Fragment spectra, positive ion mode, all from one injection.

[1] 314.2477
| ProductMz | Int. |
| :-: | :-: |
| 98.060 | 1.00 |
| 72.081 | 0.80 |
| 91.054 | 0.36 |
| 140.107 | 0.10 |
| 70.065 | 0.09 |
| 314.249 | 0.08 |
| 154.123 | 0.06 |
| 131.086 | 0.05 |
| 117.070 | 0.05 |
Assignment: Composition C21H32NO+; not identified further. Confidence 1.00. tR 802 s.
Annotated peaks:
314.249 = C21H32NO+ (precursor)
154.123 = C9H16NO+
140.107 = C8H14NO+
131.086 = C10H11+
117.070 = C9H9+
98.060 = C5H8NO+
91.054 = C7H7+
72.081 = C4H10N+
70.065 = C4H8N+

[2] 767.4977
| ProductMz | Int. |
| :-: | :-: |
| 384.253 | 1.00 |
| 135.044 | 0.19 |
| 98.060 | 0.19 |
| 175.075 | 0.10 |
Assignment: Composition C48H67N2O6+; not identified further. Confidence 0.99. tR 811 s.
Annotated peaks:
384.253 = C24H34NO3+
175.075 = C11H11O2+
135.044 = C8H7O2+
98.060 = C5H8NO+

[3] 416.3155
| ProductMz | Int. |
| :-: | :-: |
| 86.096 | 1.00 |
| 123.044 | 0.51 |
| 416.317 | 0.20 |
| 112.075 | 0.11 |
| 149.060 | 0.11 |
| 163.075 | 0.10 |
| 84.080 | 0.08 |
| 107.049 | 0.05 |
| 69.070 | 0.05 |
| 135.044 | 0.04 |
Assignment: Composition C26H42NO3+; not identified further. Confidence 0.97. tR 813 s.
Annotated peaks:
416.317 = C26H42NO3+ (precursor)
163.075 = C10H11O2+
149.060 = C9H9O2+
135.044 = C8H7O2+
123.044 = C7H7O2+
112.075 = C6H10NO+
107.049 = C7H7O+
86.096 = C5H12N+
84.080 = C5H10N+
69.070 = C5H9+

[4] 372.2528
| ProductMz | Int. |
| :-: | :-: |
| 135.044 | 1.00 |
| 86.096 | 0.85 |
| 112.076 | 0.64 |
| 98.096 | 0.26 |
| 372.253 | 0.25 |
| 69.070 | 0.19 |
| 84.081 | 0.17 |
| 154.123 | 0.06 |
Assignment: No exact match. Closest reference: Piperolein B, O=C(CCCCCCC=Cc1ccc2c(c1)OCO2)N1CCCCC1 ([M+H]+ 344.2220), shifted by +28.0313 (+C2H4). Ion C23H34NO3+, neutral C23H33NO3. The link is tentative. tR 813 s.
Annotated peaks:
372.253 = C23H34NO3+ (precursor)
154.123 = C9H16NO+
135.044 = C8H7O2+
112.076 = C6H10NO+
98.096 = C6H12N+
86.096 = C5H12N+
84.081 = C5H10N+
69.070 = C5H9+

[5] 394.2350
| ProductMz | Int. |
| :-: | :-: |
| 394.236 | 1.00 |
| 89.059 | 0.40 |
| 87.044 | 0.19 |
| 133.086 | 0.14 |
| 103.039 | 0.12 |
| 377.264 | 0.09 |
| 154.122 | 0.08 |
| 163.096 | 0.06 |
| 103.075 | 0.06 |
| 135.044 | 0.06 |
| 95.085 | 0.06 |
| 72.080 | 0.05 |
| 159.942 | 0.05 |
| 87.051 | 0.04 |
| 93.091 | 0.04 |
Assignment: Ion C23H33NNaO3+, likely [M+Na]+ of C23H33NO3; structure open. Class: Benzodioxoles. Another ion of the same compound would help confirm this. Confidence 0.92. tR 813 s.
Annotated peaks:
394.236 = C23H33NNaO3+ (precursor)
154.122 = C9H16NO+
135.044 = C8H7O2+
103.075 = C5H11O2+
103.039 = C4H7O3+
95.085 = C7H11+
87.044 = C4H7O2+
72.080 = C4H10N+

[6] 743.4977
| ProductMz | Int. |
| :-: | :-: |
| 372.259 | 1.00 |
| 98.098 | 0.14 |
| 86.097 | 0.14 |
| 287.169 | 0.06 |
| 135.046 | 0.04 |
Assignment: Unassigned. tR 818 s.

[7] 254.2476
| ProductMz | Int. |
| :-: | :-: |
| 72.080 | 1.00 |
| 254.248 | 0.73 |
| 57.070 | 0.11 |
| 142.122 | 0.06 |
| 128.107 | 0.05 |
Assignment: Composition C16H32NO+; not identified further. Class: Pyrrolidines. Confidence 1.00. tR 819 s.
Annotated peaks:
254.248 = C16H32NO+ (precursor)
142.122 = C8H16NO+
128.107 = C7H14NO+
72.080 = C4H10N+
57.070 = C4H9+

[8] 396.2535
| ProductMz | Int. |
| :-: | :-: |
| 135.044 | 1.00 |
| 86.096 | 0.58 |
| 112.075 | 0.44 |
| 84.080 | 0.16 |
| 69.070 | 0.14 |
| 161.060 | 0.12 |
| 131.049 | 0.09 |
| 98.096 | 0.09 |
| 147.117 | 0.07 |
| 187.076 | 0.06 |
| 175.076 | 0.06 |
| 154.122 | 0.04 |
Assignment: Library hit: Piperchabamide c; C25H33NO3; [M+H]+; O=C(C=CC=CCCCCCCC=Cc1ccc2c(c1)OCO2)N1CCCCC1. The spectrum does not place double bonds or branches. tR 823 s.
Annotated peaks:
187.076 = C12H11O2+
175.076 = C11H11O2+
161.060 = C10H9O2+
135.044 = C8H7O2+
131.049 = C9H7O+
112.075 = C6H10NO+
98.096 = C6H12N+
86.096 = C5H12N+
84.080 = C5H10N+
69.070 = C5H9+

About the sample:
Organism: Piper
Mass spectrometer: Orbitrap ID-X
Preparation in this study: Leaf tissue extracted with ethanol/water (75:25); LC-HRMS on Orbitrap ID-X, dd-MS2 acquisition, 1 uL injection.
Material: leaf
Extract: ethanol/water 75:25
Method: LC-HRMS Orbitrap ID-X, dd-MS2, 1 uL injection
Data set: Piper Plants LC-HRMS Screening
Accession: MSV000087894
